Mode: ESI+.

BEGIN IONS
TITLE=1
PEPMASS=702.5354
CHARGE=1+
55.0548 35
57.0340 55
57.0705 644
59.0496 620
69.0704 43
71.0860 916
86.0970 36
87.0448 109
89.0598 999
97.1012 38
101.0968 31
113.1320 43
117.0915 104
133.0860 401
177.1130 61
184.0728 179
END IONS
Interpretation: Likely formula C35H72O12 ([M+NH4]+, ion C35H76NO12+).
Structure candidates for C35H72O12 [M+NH4]+, most likely first: CCCCCCCCOCC(C)OCC(C)OCC(C)OCC(C)OCC(C)OCCOCCOCCOCCOCCOCCO (in silico) (0.13); CCCCCCCCCCCCCOCCOCCOCCOCCOCCOCCOCCOCCOCCOCCOCCO (0.07); none of these (0.80)
Assigned peaks: 57.0340 = C3H5O+; 57.0705 = C4H9+; 59.0496 = C3H7O+; 69.0704 = C5H9+; 71.0860 = C5H11+; 87.0448 = C4H7O2+; 89.0598 = C4H9O2+; 113.1320 = C8H17+; 117.0915 = C6H13O2+; 133.0860 = C6H13O3+; 177.1130 = C8H17O4+; 184.0728 = C9H12O4+•

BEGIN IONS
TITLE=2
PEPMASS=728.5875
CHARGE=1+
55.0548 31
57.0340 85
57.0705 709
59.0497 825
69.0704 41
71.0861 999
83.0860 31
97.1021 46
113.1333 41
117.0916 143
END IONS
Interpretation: Likely formula C38H78O11 ([M+NH4]+, ion C38H82NO11+).
Structure candidates for C38H78O11 [M+NH4]+, most likely first: CCCCCCCCOC(C)COC(C)COC(C)COC(C)COC(C)COC(C)COC(C)COC(C)COC(C)COC(C)CO (0.14); CCCCCCCCOCC(C)OCC(C)OCC(C)OCC(C)OCC(C)OCC(C)OCC(C)OCC(C)OCC(C)OCC(C)O (in silico) (0.09); none of these (0.77)
Assigned peaks: 57.0340 = C3H5O+; 57.0705 = C4H9+; 59.0497 = C3H7O+; 69.0704 = C5H9+; 71.0861 = C5H11+; 97.1021 = C7H13+; 113.1333 = C8H17+; 117.0916 = C6H13O2+

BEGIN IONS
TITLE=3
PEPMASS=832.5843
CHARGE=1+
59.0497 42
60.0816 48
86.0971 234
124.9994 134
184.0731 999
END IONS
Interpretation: [M+H]+ of PC 40:7, C48H82NO8P (rule-based lipid annotation).
Assigned peaks: 59.0497 = C3H7O+; 60.0816 = C3H10N+; 86.0971 = C5H12N+; 124.9994 = C2H6O4P+; 184.0731 = C5H15NO4P+

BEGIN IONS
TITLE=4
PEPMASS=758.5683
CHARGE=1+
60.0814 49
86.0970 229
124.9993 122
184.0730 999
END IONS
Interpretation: phosphatidylcholine; PC 34:2; C42H80NO8P; [M+H]+. Only the total of carbons and double bonds is known.
Assigned peaks: 60.0814 = C3H10N+; 86.0970 = C5H12N+; 124.9993 = C2H6O4P+; 184.0730 = C5H15NO4P+

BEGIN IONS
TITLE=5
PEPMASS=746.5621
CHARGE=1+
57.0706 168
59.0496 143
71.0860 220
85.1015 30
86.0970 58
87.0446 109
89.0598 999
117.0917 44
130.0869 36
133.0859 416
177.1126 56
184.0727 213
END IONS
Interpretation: Likely formula C37H76O13 ([M+NH4]+, ion C37H80NO13+). Likely class: Organooxygen compounds.
Structure candidates for C37H76O13 [M+NH4]+, most likely first: CCCCCCCCCCCCCOCCOCCOCCOCCOCCOCCOCCOCCOCCOCCOCCOCCO (0.30); CC(C)CCCCCCCCCCOCCOCCOCCOCCOCCOCCOCCOCCOCCOCCOCCOCCO (0.06); none of these (0.64)
Assigned peaks: 57.0706 = C4H9+; 59.0496 = C3H7O+; 71.0860 = C5H11+; 87.0446 = C4H7O2+; 89.0598 = C4H9O2+; 117.0917 = C6H13O2+; 133.0859 = C6H13O3+; 177.1126 = C8H17O4+; 184.0727 = C9H12O4+•

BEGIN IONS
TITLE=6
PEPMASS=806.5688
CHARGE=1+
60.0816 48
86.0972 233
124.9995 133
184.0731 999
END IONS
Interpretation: Lipid: PC 38:6 (C46H80NO8P, [M+H]+).
Assigned peaks: 60.0816 = C3H10N+; 86.0972 = C5H12N+; 124.9995 = C2H6O4P+; 184.0731 = C5H15NO4P+

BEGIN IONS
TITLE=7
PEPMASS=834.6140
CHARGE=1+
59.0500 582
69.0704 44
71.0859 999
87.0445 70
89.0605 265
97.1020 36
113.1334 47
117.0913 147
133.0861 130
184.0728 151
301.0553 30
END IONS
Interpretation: Ion formula C47H90KNO6P+; adduct and structure open. Another ion of the same compound would help confirm this.
Assigned peaks: 59.0500 = C3H7O+; 69.0704 = C5H9+; 71.0859 = C5H11+; 87.0445 = C4H7O2+; 113.1334 = C8H17+; 117.0913 = C6H13O2+

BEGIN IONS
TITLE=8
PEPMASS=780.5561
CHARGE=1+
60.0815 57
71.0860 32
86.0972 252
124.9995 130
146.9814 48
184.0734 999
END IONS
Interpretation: Ion formula C44H79NO8P+; adduct and structure open.
Assigned peaks: 60.0815 = C3H10N+; 86.0972 = C5H12N+; 124.9995 = C2H6O4P+; 184.0734 = C5H15NO4P+

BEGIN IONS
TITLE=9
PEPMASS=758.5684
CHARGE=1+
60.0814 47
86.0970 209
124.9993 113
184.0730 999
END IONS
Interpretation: phosphatidylcholine; PC 34:2; C42H80NO8P; [M+H]+.
Assigned peaks: 60.0814 = C3H10N+; 86.0970 = C5H12N+; 124.9993 = C2H6O4P+; 184.0730 = C5H15NO4P+

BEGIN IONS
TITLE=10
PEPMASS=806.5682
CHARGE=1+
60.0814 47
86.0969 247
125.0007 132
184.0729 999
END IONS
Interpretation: Fragments are those of a phosphatidylcholine. Mass fits PC 38:6, C46H80NO8P, as [M+H]+. Sum composition; the individual chains are not resolved.
Assigned peaks: 60.0814 = C3H10N+; 86.0969 = C5H12N+; 125.0007 = C2H6O4P+; 184.0729 = C5H15NO4P+

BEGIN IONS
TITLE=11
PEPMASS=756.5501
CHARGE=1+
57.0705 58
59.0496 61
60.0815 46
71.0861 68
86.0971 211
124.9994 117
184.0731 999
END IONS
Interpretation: [M+H]+ of PC 34:3, C42H78NO8P (rule-based lipid annotation). Only the total of carbons and double bonds is known.
Assigned peaks: 57.0705 = C4H9+; 59.0496 = C3H7O+; 60.0815 = C3H10N+; 71.0861 = C5H11+; 86.0971 = C5H12N+; 124.9994 = C2H6O4P+; 184.0731 = C5H15NO4P+

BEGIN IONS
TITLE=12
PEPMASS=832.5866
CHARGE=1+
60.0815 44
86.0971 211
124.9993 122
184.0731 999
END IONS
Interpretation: phosphatidylcholine; PC 40:7; C48H82NO8P; [M+H]+. Sum composition; the individual chains are not resolved.
Assigned peaks: 60.0815 = C3H10N+; 86.0971 = C5H12N+; 124.9993 = C2H6O4P+; 184.0731 = C5H15NO4P+

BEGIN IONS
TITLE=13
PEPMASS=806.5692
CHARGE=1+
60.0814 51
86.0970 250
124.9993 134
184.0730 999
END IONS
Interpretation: Level 3: PC 38:6 | C46H80NO8P | [M+H]+. Sum composition; the individual chains are not resolved.
Assigned peaks: 60.0814 = C3H10N+; 86.0970 = C5H12N+; 124.9993 = C2H6O4P+; 184.0730 = C5H15NO4P+

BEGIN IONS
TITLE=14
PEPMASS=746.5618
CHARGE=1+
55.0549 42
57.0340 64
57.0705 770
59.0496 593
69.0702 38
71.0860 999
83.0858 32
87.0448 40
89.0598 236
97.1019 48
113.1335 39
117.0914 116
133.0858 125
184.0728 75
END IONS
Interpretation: Likely formula C37H76O13 ([M+NH4]+, ion C37H80NO13+).
Structure candidates for C37H76O13 [M+NH4]+, most likely first: CCCCCCCCOCC(C)OCC(C)OCC(C)OCC(C)OCC(C)OCCOCCOCCOCCOCCOCCOCCO (in silico) (0.16); CCCCCCCCCCCCCOCCOCCOCCOCCOCCOCCOCCOCCOCCOCCOCCOCCO (0.03); none of these (0.81)
Assigned peaks: 55.0549 = C4H7+; 57.0340 = C3H5O+; 57.0705 = C4H9+; 59.0496 = C3H7O+; 71.0860 = C5H11+; 89.0598 = C4H9O2+; 97.1019 = C7H13+; 117.0914 = C6H13O2+; 133.0858 = C6H13O3+

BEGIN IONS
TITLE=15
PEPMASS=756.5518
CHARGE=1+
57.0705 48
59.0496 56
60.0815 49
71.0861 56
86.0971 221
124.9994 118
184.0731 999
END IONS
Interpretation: Level 3: PC 34:3 | C42H78NO8P | [M+H]+.
Assigned peaks: 57.0705 = C4H9+; 59.0496 = C3H7O+; 60.0815 = C3H10N+; 71.0861 = C5H11+; 86.0971 = C5H12N+; 124.9994 = C2H6O4P+; 184.0731 = C5H15NO4P+

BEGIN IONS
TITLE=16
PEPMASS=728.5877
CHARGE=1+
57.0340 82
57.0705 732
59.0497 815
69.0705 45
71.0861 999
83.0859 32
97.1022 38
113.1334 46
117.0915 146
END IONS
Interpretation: Likely formula C38H78O11 ([M+NH4]+, ion C38H82NO11+).
Structure candidates for C38H78O11 [M+NH4]+, most likely first: CCCCCCCCOC(C)COC(C)COC(C)COC(C)COC(C)COC(C)COC(C)COC(C)COC(C)COC(C)CO (0.14); CCCCCCCCOCC(C)OCC(C)OCC(C)OCC(C)OCC(C)OCC(C)OCC(C)OCC(C)OCC(C)OCC(C)O (in silico) (0.09); none of these (0.77)
Assigned peaks: 57.0340 = C3H5O+; 57.0705 = C4H9+; 59.0497 = C3H7O+; 69.0705 = C5H9+; 71.0861 = C5H11+; 113.1334 = C8H17+; 117.0915 = C6H13O2+

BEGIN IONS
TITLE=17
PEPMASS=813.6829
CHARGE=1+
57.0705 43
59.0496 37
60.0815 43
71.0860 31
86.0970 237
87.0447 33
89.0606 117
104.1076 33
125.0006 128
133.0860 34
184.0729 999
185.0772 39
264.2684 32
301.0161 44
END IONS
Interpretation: Level 3: SM 42:2;O2 | C47H93N2O6P | [M+H]+. Only the total of carbons and double bonds is known.
Assigned peaks: 57.0705 = C4H9+; 60.0815 = C3H10N+; 86.0970 = C5H12N+; 125.0006 = C2H6O4P+; 184.0729 = C5H15NO4P+

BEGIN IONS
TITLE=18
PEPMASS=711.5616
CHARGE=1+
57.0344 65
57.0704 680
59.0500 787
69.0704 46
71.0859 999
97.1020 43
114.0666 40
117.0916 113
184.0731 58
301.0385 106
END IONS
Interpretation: Ion formula C38H79O11+; adduct and structure open. Another ion of the same compound would help confirm this.
Assigned peaks: 57.0344 = C3H5O+; 57.0704 = C4H9+; 59.0500 = C3H7O+; 69.0704 = C5H9+; 71.0859 = C5H11+; 97.1020 = C7H13+; 117.0916 = C6H13O2+

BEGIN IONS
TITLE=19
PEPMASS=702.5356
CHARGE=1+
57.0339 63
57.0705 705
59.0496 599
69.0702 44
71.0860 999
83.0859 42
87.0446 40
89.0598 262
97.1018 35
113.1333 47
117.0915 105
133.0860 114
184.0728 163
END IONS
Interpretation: Likely formula C35H72O12 ([M+NH4]+, ion C35H76NO12+).
Structure candidates for C35H72O12 [M+NH4]+, most likely first: CCCCCCCCOCC(C)OCC(C)OCC(C)OCC(C)OCC(C)OCCOCCOCCOCCOCCOCCO (in silico) (0.13); CCCCCCCCCCCCCOCCOCCOCCOCCOCCOCCOCCOCCOCCOCCOCCO (0.07); none of these (0.80)
Assigned peaks: 57.0339 = C3H5O+; 57.0705 = C4H9+; 59.0496 = C3H7O+; 69.0702 = C5H9+; 71.0860 = C5H11+; 83.0859 = C6H11+; 89.0598 = C4H9O2+; 113.1333 = C8H17+; 117.0915 = C6H13O2+; 133.0860 = C6H13O3+; 184.0728 = C9H12O4+•

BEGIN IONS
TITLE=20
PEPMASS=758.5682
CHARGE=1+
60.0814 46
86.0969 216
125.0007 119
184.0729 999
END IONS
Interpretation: Level 3: PC 34:2 | C42H80NO8P | [M+H]+.
Assigned peaks: 60.0814 = C3H10N+; 86.0969 = C5H12N+; 125.0007 = C2H6O4P+; 184.0729 = C5H15NO4P+

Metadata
Source given for the study: Rattus norvegicus
Mass spectrometer: Thermo Q Exactive HF-X Orbitrap
Preparation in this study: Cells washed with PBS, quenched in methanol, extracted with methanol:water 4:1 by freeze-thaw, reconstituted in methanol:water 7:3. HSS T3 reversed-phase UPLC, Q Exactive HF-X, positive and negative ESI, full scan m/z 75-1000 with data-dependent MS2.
Method: positive ion mode, reversed phase HSS T3
Sample: chromatography: Reversed phase; ACQUITY UPLC HSS T3 (100 x 2.1mm,1.8um); material: Rat H9C2 cell line
Project: The metabolic effects of succinylation and desuccinylation of HADHB at lysine 292
Repository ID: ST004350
